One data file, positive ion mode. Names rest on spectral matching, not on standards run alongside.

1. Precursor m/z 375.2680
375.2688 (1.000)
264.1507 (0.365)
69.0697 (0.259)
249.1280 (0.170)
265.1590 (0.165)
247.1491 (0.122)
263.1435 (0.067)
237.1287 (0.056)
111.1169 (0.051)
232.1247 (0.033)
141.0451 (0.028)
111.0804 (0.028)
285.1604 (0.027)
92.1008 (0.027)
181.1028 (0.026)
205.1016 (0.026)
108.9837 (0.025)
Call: Tentative composition C27H35O+. Retention time: 22.4 min.
Assigned peaks: 69.0697 C5H9+; 111.0804 C7H11O+; 111.1169 C8H15+; 205.1016 C16H13+ loss of C11H22O; 249.1280 C18H17O+ loss of C9H18; 263.1435 C19H19O+ loss of C8H16; 264.1507 C19H20O+•; 265.1590 C19H21O+ loss of C8H14; 375.2688 C27H35O+ precursor

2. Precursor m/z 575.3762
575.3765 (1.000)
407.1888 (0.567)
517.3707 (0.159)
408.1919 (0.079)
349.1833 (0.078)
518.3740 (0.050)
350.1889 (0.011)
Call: C28H56NaO10+; most likely C28H56O10 as [M+Na]+. No structure assigned. Retention time: 19.2 min.
Structure candidates for C28H56O10 [M+Na]+, most likely first: CCCCCCCCCCCCOCCOCCOCCOCCOCCOCCOCCOCC(=O)O, p=0.45; CCCCCCCCCCCCOC(=O)COCCOCCOCCOCCOCCOCCOCCO (in silico), p=0.05; other, p=0.50
Assigned peaks: 349.1833 C14H30NaO8+; 407.1888 C16H32NaO10+ loss of C12H24; 517.3707 C26H54NaO8+ loss of C2H2O2; 575.3765 C28H56NaO10+ precursor

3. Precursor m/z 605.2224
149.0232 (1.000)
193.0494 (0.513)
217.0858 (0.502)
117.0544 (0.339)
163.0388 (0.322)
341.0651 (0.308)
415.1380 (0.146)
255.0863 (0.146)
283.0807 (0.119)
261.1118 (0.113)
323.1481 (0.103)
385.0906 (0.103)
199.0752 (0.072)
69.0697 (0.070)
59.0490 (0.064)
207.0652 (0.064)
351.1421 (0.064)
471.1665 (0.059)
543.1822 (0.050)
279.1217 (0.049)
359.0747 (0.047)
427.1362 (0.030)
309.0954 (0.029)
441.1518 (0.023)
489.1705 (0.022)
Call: Tentative composition C30H37O13+. Retention time: 17.1 min.
Assigned peaks: 59.0490 C3H7O+; 69.0697 C5H9+; 117.0544 C5H9O3+; 149.0232 C8H5O3+; 163.0388 C9H7O3+; 193.0494 C10H9O4+; 199.0752 C13H11O2+; 207.0652 C11H11O4+; 217.0858 C13H13O3+; 255.0863 C12H15O6+; 261.1118 C15H17O4+; 279.1217 C15H19O5+; 283.0807 C13H15O7+; 323.1481 C17H23O6+; 341.0651 C18H13O7+; 385.0906 C20H17O8+; 415.1380 C22H23O8+ loss of C8H14O5

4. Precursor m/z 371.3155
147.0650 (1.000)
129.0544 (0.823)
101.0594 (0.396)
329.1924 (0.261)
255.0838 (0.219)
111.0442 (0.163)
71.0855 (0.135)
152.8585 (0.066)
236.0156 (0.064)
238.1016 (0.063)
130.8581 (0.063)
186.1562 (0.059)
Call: C22H42O4, [M+H]+: Di(2-ethylhexyl) adipate or an isomer (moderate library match). CCCCC(CC)COC(=O)CCCCC(=O)OCC(CC)CCCC. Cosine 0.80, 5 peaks. Retention time: 22.1 min.
Assigned peaks: 71.0855 C5H11+; 101.0594 C5H9O2+; 111.0442 C6H7O2+; 129.0544 C6H9O3+; 147.0650 C6H11O4+

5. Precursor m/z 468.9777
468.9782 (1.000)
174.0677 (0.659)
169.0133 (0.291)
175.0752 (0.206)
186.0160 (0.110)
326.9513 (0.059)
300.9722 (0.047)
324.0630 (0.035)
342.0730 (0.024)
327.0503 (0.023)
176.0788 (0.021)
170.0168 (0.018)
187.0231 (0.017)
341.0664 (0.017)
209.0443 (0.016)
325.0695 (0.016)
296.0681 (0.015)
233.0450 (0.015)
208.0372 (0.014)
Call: Unknown. Retention time: 13.1 min.

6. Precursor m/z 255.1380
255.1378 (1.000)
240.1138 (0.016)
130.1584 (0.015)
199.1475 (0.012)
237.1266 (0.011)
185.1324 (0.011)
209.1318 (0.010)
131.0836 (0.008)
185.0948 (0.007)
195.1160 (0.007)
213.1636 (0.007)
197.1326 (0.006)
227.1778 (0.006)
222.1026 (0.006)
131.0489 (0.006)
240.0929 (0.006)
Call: The ion is C17H19O2+. Retention time: 21.4 min.
Assigned peaks: 131.0489 C9H7O+ loss of C8H12O; 185.1324 C14H17+ loss of C3H2O2; 195.1160 C15H15+ loss of C2H4O2; 197.1326 C15H17+ loss of C2H2O2; 199.1475 C15H19+ loss of C2O2; 209.1318 C16H17+ loss of CH2O2; 237.1266 C17H17O+ loss of H2O; 240.1138 C16H16O2+•; 255.1378 C17H19O2+ precursor

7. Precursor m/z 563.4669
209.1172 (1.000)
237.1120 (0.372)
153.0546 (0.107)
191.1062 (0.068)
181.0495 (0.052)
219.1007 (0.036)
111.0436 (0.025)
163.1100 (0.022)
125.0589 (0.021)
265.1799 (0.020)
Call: The ion is C35H63O5+. Retention time: 22.0 min.
Assigned peaks: 153.0546 C8H9O3+; 181.0495 C9H9O4+; 191.1062 C12H15O2+; 209.1172 C12H17O3+; 237.1120 C13H17O4+

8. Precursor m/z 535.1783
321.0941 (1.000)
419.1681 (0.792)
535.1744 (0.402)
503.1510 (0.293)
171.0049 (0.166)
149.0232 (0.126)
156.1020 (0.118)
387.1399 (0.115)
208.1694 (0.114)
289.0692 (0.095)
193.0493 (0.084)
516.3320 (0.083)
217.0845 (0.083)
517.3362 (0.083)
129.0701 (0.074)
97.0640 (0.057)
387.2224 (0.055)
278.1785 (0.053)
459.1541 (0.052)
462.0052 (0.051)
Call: C24H32NaO12+; most likely C24H32O12 as [M+Na]+. No structure assigned. Retention time: 15.1 min.
Assigned peaks: 97.0640 C6H9O+; 129.0701 C10H9+; 149.0232 C8H5O3+; 193.0493 C10H9O4+; 321.0941 C14H18NaO7+; 387.1399 C19H24NaO7+ loss of C5H8O5; 419.1681 C20H28NaO8+ loss of C4H4O4; 503.1510 C23H28NaO11+ loss of CH4O; 535.1744 C24H32NaO12+ precursor

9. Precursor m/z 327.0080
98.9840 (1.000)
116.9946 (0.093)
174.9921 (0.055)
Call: The ion is C9H19Cl3O4P+. Retention time: 15.3 min.
Structure candidates for C9H18Cl3O4P [M+H]+, most likely first: Tris(1-chloro-2-propyl)phosphate, CC(CCl)OP(=O)(OC(C)CCl)OC(C)CCl, p=0.28; bis(1-chloropropan-2-yl) 2-chloropropyl phosphate, CC(Cl)COP(=O)(OC(C)CCl)OC(C)CCl, p=0.05; Tris(2-chloropropyl) phosphate, CC(Cl)COP(=O)(OCC(C)Cl)OCC(C)Cl, p=0.04; other, p=0.63

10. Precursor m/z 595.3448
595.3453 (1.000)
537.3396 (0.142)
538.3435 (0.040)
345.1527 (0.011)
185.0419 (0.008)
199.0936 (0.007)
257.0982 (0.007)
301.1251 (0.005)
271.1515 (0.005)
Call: C30H52NaO10+; most likely C30H52O10 as [M+Na]+. No structure assigned. Retention time: 18.8 min.
Structure candidates for C30H52O10 [M+Na]+, most likely first: CCCCCCCCc1ccc(OCCOCCOCCOCCOCCOCCOCCOCC(=O)O)cc1, p=0.34; CC(C)(C)CC(C)(C)c1ccc(OCCOCCOCCOCCOCCOCCOCCOCC(=O)O)cc1 (in silico), p=0.10; other, p=0.56
Assigned peaks: 185.0419 C6H10NaO5+; 199.0936 C8H16NaO4+; 345.1527 C14H26NaO8+; 537.3396 C28H50NaO8+ loss of C2H2O2; 595.3453 C30H52NaO10+ precursor

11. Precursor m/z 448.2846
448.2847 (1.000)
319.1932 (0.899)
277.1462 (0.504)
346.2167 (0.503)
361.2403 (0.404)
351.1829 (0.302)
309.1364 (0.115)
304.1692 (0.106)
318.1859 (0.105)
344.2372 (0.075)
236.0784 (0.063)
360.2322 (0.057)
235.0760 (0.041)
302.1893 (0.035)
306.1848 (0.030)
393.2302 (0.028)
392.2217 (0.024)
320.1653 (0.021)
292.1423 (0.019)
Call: Tentative composition C29H38NO3+. Retention time: 21.2 min.
Assigned peaks: 235.0760 C16H11O2+; 277.1462 C19H19NO+•; 304.1692 C21H22NO+ loss of C8H16O2; 309.1364 C19H19NO3+•; 318.1859 C22H24NO+ loss of C7H14O2; 319.1932 C22H25NO+•; 344.2372 C25H30N+ loss of C4H8O3; 346.2167 C24H28NO+ loss of C5H10O2; 351.1829 C22H25NO3+•; 360.2322 C25H30NO+ loss of C4H8O2; 361.2403 C25H31NO+•; 448.2847 C29H38NO3+ precursor

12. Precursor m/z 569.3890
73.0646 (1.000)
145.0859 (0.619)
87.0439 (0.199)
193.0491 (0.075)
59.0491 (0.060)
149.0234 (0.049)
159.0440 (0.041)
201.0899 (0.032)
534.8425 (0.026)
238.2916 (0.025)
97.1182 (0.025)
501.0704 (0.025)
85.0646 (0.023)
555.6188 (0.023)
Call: Tentative composition C28H57O11+. Retention time: 16.9 min.
Assigned peaks: 59.0491 C3H7O+; 73.0646 C4H9O+; 87.0439 C4H7O2+; 145.0859 C7H13O3+; 149.0234 C8H5O3+; 159.0440 C10H7O2+; 193.0491 C10H9O4+

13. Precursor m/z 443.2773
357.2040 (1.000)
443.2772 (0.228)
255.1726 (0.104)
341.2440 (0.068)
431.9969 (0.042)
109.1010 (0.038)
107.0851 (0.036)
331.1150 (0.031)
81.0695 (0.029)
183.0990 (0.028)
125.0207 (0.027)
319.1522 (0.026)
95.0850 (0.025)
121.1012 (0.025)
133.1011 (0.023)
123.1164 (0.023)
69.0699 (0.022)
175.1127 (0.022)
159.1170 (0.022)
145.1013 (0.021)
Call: C25H40NaO5+; most likely C25H40O5 as [M+Na]+. No structure assigned. Class: Prenol lipids. Retention time: 20.8 min.
Assigned peaks: 255.1726 C16H24NaO+ loss of C9H16O4; 341.2440 C21H34NaO2+ loss of C4H6O3; 357.2040 C20H30NaO4+ loss of C5H10O; 443.2772 C25H40NaO5+ precursor

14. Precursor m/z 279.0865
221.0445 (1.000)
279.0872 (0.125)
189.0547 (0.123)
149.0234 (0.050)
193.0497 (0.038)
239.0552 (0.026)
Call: The ion is C14H15O6+. Retention time: 15.2 min.
Assigned peaks: 149.0234 C8H5O3+ loss of C6H10O3; 189.0547 C11H9O3+ loss of C3H6O3; 221.0445 C11H9O5+ loss of C3H6O; 279.0872 C14H15O6+ precursor

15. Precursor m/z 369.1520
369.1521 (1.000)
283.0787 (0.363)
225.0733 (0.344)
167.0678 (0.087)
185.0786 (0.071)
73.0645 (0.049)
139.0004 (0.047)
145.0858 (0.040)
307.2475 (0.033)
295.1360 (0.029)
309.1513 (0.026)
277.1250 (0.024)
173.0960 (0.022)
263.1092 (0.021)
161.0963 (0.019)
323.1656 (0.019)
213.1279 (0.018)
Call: C16H26NaO8+; most likely C16H26O8 as [M+Na]+. No structure assigned. Retention time: 11.9 min.
Assigned peaks: 73.0645 C4H9O+; 139.0004 C4H4NaO4+; 145.0858 C7H13O3+; 161.0963 C11H13O+; 167.0678 C7H12NaO3+; 173.0960 C12H13O+ loss of C4H13NaO7; 185.0786 C7H14NaO4+ loss of C9H12O4; 213.1279 C15H17O+ loss of CH9NaO7; 225.0733 C9H14NaO5+ loss of C7H12O3; 263.1092 C9H20NaO7+ loss of C7H6O; 277.1250 C10H22NaO7+ loss of C6H4O; 283.0787 C11H16NaO7+ loss of C5H10O; 369.1521 C16H26NaO8+ precursor

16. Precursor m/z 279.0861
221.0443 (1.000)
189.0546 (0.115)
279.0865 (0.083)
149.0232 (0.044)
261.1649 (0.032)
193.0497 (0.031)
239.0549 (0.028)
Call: The ion is C14H15O6+. Retention time: 12.5 min.
Assigned peaks: 149.0232 C8H5O3+ loss of C6H10O3; 189.0546 C11H9O3+ loss of C3H6O3; 221.0443 C11H9O5+ loss of C3H6O; 279.0865 C14H15O6+ precursor

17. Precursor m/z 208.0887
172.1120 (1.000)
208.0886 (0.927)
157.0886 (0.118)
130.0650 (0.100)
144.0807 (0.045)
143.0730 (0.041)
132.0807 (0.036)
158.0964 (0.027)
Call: C12H15ClN+; most likely C12H14ClN as [M+H]+. No structure assigned. Retention time: 16.5 min.
Assigned peaks: 130.0650 C9H8N+ loss of C3H7Cl; 144.0807 C10H10N+ loss of C2H5Cl; 172.1120 C12H14N+ loss of HCl; 208.0886 C12H15ClN+ precursor

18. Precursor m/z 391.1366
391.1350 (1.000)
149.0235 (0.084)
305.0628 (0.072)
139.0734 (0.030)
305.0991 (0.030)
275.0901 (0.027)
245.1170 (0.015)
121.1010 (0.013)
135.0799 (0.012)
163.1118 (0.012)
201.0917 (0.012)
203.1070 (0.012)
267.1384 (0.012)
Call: C18H24NaO8+; most likely C18H24O8 as [M+Na]+. No structure assigned. Retention time: 13.3 min.
Structure candidates for C18H24O8 [M+Na]+, most likely first: O=C1OCCOCCOCCOCCOCCOC(=O)c2cccc1c2, p=0.13; O=C1OCCOCCOCCOCCOCCOC(=O)c2ccc1cc2, p=0.04; O=C1OCCOCCOCCOCCOCCOC(=O)c2ccccc21 (in silico), p=0.03; other, p=0.80
Assigned peaks: 121.1010 C9H13+; 135.0799 C9H11O+; 139.0734 C6H12NaO2+; 149.0235 C8H5O3+; 163.1118 C11H15O+; 201.0917 C13H13O2+ loss of C5H11NaO6; 203.1070 C13H15O2+ loss of C5H9NaO6; 245.1170 C15H17O3+ loss of C3H7NaO5; 305.0628 C13H14NaO7+ loss of C5H10O; 305.0991 C14H18NaO6+ loss of C4H6O2; 391.1350 C18H24NaO8+ precursor

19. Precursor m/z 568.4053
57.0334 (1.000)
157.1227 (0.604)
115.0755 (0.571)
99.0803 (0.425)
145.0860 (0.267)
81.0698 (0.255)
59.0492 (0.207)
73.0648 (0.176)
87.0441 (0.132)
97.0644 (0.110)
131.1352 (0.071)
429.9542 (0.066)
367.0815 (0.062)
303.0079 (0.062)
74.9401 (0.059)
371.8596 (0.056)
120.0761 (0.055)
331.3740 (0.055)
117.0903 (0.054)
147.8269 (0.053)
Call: C28H58NO10+; most likely C28H54O10 as [M+NH4]+. No structure assigned. Retention time: 19.3 min.
Assigned peaks: 57.0334 C3H5O+; 59.0492 C3H7O+; 73.0648 C4H9O+; 81.0698 C6H9+; 87.0441 C4H7O2+; 97.0644 C6H9O+; 99.0803 C6H11O+; 115.0755 C6H11O2+; 117.0903 C6H13O2+; 145.0860 C7H13O3+; 157.1227 C9H17O2+

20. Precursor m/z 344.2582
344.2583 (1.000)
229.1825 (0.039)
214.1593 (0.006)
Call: The ion is C22H34NO2+. Retention time: 9.9 min.
Assigned peaks: 214.1593 C15H20N+ loss of C7H14O2; 229.1825 C16H23N+•; 344.2583 C22H34NO2+ precursor

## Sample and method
Source given for the study: environmental samples
Mass spectrometer: Q Exactive
Preparation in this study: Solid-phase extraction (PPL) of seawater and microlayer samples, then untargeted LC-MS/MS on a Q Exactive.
Run details: extract: solid-phase extraction (PPL); material: dissolved organic matter; setting: seaspray mesocosm
Title: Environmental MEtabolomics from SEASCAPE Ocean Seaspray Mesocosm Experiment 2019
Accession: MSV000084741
